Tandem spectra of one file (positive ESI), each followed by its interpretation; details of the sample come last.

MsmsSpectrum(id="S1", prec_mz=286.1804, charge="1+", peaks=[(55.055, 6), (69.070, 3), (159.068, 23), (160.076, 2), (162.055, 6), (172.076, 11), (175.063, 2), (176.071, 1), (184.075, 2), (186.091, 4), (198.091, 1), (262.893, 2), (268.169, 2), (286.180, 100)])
Likely formula C18H23NO2 ([M+H]+, ion C18H24NO2+). Class: Quinolines and derivatives. Estimated probability 0.94. Retention time: 6.3 min.
Ranked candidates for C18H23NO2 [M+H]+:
1-hydroxy-2-[(E)-non-2-enyl]quinolin-4-one, CCCCCCC=CCc1cc(=O)c2ccccc2n1O 0.30
CCCCCC=CCc1c(C)c(O)c2ccccc2[n+]1[O-] 0.13
not listed 0.57
Fragment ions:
55.055: C4H7+
69.070: C5H9+
159.068: C10H9NO+•
160.076: C10H10NO+
162.055: C9H8NO2+
172.076: C11H10NO+
176.071: C10H10NO2+
184.075: C12H10NO+
186.091: C12H12NO+
198.091: C13H12NO+
268.169: C18H22NO+
286.180: C18H24NO2+ (precursor)

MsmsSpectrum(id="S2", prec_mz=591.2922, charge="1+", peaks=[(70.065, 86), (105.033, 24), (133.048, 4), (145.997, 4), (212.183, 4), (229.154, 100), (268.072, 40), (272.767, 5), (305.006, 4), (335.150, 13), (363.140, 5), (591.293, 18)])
No confident match or formula. Retention time: 6.4 min.

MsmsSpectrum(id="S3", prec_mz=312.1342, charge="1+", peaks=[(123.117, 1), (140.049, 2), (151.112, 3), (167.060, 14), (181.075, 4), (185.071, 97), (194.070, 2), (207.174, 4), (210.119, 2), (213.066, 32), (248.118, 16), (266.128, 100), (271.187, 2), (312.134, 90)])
Likely formula C17H17N3O3 ([M+H]+, ion C17H18N3O3+). Estimated probability 0.99. Retention time: 6.4 min.
Ranked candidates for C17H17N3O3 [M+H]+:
CC(C)C(NC(=O)c1cc2c(cn1)[nH]c1ccccc12)C(=O)O 0.31
CC(C)C(NC(=O)c1nccc2c1[nH]c1ccccc12)C(=O)O (in silico) 0.09
not listed 0.60
Fragment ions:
167.060: C11H7N2+
181.075: C12H9N2+
185.071: C11H9N2O+
213.066: C12H9N2O2+
248.118: C16H14N3+
266.128: C16H16N3O+
312.134: C17H18N3O3+ (precursor)

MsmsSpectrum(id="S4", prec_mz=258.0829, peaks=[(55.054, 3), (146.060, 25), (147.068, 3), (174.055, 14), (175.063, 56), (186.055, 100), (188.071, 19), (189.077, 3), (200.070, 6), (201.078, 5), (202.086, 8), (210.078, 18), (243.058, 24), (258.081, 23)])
Not annotated. Retention time: 6.4 min.

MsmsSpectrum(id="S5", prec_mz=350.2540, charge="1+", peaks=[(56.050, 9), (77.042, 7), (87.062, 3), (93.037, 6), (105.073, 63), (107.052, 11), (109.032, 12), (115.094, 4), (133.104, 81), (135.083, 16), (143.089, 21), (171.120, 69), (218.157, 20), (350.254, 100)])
Unknown. Retention time: 6.4 min.

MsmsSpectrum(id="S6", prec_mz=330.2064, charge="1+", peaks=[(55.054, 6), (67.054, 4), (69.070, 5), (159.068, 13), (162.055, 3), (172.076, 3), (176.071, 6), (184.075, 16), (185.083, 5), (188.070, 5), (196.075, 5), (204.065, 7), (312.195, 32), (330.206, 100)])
Ion C20H28NO3+; neutral C20H27NO3, RDBE 8; structure open. Retention time: 6.4 min.
Fragment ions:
55.054: C4H7+
67.054: C5H7+
69.070: C5H9+
159.068: C10H9NO+•
162.055: C9H8NO2+
172.076: C11H10NO+
176.071: C10H10NO2+
184.075: C12H10NO+
185.083: C12H11NO+•
188.070: C11H10NO2+
204.065: C11H10NO3+
312.195: C20H26NO2+
330.206: C20H28NO3+ (precursor)

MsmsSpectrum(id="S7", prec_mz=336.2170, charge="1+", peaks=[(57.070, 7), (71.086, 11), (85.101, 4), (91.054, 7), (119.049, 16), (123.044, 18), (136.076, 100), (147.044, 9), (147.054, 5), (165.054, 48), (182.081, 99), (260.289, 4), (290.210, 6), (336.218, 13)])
C10:0 N-Acyl Tyrosine, C19H29NO4, [M+H]+, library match (level 2). SMILES CCCCCCCCCC(=O)NC(Cc1ccc(O)cc1)C(=O)O. Retention time: 6.5 min.
Fragment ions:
57.070: C4H9+ from *CCCC
71.086: C5H11+ from *CCCCC
85.101: C6H13+ from *CCCCCC
91.054: C7H7+ benzyl/tropylium
119.049: C8H7O+
123.044: C7H7O2+
136.076: C8H10NO+ tyrosine immonium
147.044: C9H7O2+
165.054: C9H9O3+ from *C(Cc1ccc(O)cc1)C(=O)O
182.081: C9H12NO3+ from *NC(Cc1ccc(O)cc1)C(=O)O
336.218: C19H30NO4+ (precursor)

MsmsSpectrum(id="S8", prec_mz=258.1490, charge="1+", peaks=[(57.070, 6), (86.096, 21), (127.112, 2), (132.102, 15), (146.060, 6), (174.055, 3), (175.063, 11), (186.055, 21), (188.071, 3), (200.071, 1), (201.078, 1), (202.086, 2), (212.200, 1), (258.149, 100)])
Likely formula C16H19NO2 ([M+H]+, ion C16H20NO2+). Class: Quinolines and derivatives. Estimated probability 0.92. Retention time: 6.6 min.
Fragment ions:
57.070: C4H9+
86.096: C5H12N+
127.112: C8H15O+
132.102: C6H14NO2+
146.060: C9H8NO+
174.055: C10H8NO2+
175.063: C10H9NO2+•
186.055: C11H8NO2+
188.071: C11H10NO2+
200.071: C12H10NO2+
202.086: C12H12NO2+
258.149: C16H20NO2+ (precursor)

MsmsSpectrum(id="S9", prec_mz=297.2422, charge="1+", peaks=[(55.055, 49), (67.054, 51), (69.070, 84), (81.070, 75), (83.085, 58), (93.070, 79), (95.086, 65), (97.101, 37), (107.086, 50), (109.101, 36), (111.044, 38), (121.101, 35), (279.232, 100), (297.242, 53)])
The ion is C18H33O3+. Estimated probability 1.00. Retention time: 6.6 min.
Fragment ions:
55.055: C4H7+
67.054: C5H7+
69.070: C5H9+
81.070: C6H9+
83.085: C6H11+
93.070: C7H9+
95.086: C7H11+
97.101: C7H13+
107.086: C8H11+
109.101: C8H13+
111.044: C6H7O2+
121.101: C9H13+
279.232: C18H31O2+
297.242: C18H33O3+ (precursor)

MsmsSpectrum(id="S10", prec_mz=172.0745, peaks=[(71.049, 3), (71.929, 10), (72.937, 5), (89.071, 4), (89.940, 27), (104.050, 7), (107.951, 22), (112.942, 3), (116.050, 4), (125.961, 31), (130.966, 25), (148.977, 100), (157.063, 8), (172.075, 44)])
No annotation. Retention time: 6.6 min.

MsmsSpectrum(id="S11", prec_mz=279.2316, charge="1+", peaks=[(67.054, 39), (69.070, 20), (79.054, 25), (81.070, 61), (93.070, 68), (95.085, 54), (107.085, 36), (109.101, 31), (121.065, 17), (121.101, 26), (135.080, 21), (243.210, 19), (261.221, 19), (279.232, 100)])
The ion is C18H31O2+. Estimated probability 1.00. Retention time: 6.6 min.
Fragment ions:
67.054: C5H7+
69.070: C5H9+
79.054: C6H7+
81.070: C6H9+
93.070: C7H9+
95.085: C7H11+
107.085: C8H11+
109.101: C8H13+
121.065: C8H9O+
121.101: C9H13+
135.080: C9H11O+
243.210: C18H27+
261.221: C18H29O+
279.232: C18H31O2+ (precursor)

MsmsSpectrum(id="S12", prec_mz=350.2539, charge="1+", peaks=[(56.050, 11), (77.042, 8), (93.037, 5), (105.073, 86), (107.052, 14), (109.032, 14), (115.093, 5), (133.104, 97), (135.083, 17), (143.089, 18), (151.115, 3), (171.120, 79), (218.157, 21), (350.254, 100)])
No annotation. Retention time: 6.6 min.

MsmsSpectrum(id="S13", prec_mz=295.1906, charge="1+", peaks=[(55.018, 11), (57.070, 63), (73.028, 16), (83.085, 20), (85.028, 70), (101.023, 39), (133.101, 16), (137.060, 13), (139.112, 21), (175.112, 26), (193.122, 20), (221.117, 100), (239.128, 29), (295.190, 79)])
Likely formula C17H26O4 ([M+H]+, ion C17H27O4+). Estimated probability 0.87. Retention time: 6.7 min.
Fragment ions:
55.018: C3H3O+
57.070: C4H9+
73.028: C3H5O2+
83.085: C6H11+
85.028: C4H5O2+
101.023: C4H5O3+
133.101: C10H13+
137.060: C8H9O2+
139.112: C9H15O+
175.112: C12H15O+
193.122: C12H17O2+
221.117: C13H17O3+
239.128: C13H19O4+
295.190: C17H27O4+ (precursor)

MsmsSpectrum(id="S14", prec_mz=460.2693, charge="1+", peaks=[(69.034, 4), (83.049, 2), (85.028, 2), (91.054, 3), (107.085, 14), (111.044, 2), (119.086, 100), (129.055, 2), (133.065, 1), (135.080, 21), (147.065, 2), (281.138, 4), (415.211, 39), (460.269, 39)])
Formula only (level 4): ion C26H38NO6+; adduct uncertain. Retention time: 6.7 min.
Fragment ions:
69.034: C4H5O+
107.085: C8H11+
119.086: C9H11+
135.080: C9H11O+
415.211: C24H31O6+
460.269: C26H38NO6+ (precursor)

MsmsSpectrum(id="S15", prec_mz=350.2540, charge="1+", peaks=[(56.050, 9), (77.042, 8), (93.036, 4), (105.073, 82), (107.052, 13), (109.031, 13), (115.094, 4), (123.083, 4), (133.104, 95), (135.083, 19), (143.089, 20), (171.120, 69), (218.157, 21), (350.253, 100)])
Unassigned. Retention time: 6.7 min.

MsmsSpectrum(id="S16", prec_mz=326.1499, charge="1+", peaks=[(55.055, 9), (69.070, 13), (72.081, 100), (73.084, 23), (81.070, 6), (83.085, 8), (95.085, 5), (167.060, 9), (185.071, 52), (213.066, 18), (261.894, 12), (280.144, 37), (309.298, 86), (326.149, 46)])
Likely formula C18H19N3O3 ([M+H]+, ion C18H20N3O3+). Estimated probability 0.98. Retention time: 6.7 min.
Ranked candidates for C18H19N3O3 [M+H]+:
CCC(C)C(NC(=O)c1cc2c(cn1)[nH]c1ccccc12)C(=O)O 0.28
CC(C)CC(NC(=O)c1cc2c(cn1)[nH]c1ccccc12)C(=O)O 0.04
CCC(C)C(NC(=O)c1nccc2c1[nH]c1ccccc12)C(=O)O (in silico) 0.03
not listed 0.65
Fragment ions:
55.055: C4H7+
69.070: C5H9+
72.081: C4H10N+
81.070: C6H9+
83.085: C6H11+
95.085: C7H11+
167.060: C11H7N2+
185.071: C11H9N2O+
213.066: C12H9N2O2+
280.144: C17H18N3O+
326.149: C18H20N3O3+ (precursor)

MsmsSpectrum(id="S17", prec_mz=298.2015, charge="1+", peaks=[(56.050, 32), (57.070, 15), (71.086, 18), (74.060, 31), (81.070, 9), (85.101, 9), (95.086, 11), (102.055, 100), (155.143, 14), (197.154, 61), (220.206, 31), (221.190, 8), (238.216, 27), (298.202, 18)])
Putatively 3-oxo-C12 homoserine lactone (C16H27NO4, [M+H]+): CCCCCCCCCC(=O)CC(=O)NC1CCOC1=O. Retention time: 6.8 min.
Fragment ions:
56.050: C3H6N+
57.070: C4H9+ from *CCCC
71.086: C5H11+ from *CCCCC
74.060: C3H8NO+
81.070: C6H9+
85.101: C6H13+ from *CCCCCC
95.086: C7H11+
102.055: C4H8NO2+ from *NC1CCOC1=O
155.143: C10H19O+ from *C(=O)CCCCCCCCC
197.154: C12H21O2+ from *C(=O)CC(=O)CCCCCCCCC
298.202: C16H28NO4+ (precursor)

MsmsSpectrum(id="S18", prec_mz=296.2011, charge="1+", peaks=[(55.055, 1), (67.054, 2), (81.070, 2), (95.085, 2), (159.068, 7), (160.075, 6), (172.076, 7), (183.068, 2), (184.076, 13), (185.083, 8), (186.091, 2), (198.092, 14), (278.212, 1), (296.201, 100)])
Level 4: C20H26NO+. Retention time: 6.8 min.
Fragment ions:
55.055: C4H7+
67.054: C5H7+
81.070: C6H9+
95.085: C7H11+
159.068: C10H9NO+•
160.075: C10H10NO+
172.076: C11H10NO+
183.068: C12H9NO+•
184.076: C12H10NO+
185.083: C12H11NO+•
186.091: C12H12NO+
198.092: C13H12NO+
296.201: C20H26NO+ (precursor)

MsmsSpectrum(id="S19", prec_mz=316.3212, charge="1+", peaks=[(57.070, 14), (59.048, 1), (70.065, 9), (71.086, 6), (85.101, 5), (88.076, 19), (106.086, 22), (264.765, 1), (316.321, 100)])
The ion is C19H42NO2+. Estimated probability 1.00. Retention time: 6.8 min.
Fragment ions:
57.070: C4H9+
59.048: C3H7O+
71.086: C5H11+
85.101: C6H13+
316.321: C19H42NO2+ (precursor)

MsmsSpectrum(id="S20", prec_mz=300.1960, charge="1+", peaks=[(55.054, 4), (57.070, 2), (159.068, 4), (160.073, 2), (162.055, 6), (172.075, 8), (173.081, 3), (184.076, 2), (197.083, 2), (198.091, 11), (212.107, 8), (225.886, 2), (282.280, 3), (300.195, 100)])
Likely formula C19H25NO2 ([M+H]+, ion C19H26NO2+). Class: Quinolines and derivatives. Estimated probability 0.93. Retention time: 6.9 min.
Ranked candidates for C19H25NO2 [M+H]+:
1-hydroxy-3-methyl-2-[(E)-non-2-enyl]quinolin-4-one, CCCCCCC=CCc1c(C)c(=O)c2ccccc2n1O 0.21
CCCCCCCCC=Cc1cc(=O)c2ccccc2n1O (in silico) 0.03
not listed 0.76
Fragment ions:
55.054: C4H7+
57.070: C4H9+
159.068: C10H9NO+•
162.055: C9H8NO2+
172.075: C11H10NO+
184.076: C12H10NO+
197.083: C13H11NO+•
198.091: C13H12NO+
212.107: C14H14NO+
300.195: C19H26NO2+ (precursor)

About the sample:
Organism or sample type: Pseudomonas aeruginosa
Instrument: Q Exactive
Sample: medium: Lysogeny Broth (LB); health: cystic fibrosis clinical isolate; material: culture; strain: isolate VVP3; extract: methanol
Project: P aeruginosa specialized metabolome
Keywords: cystic fibrosis, pseudomonas
MassIVE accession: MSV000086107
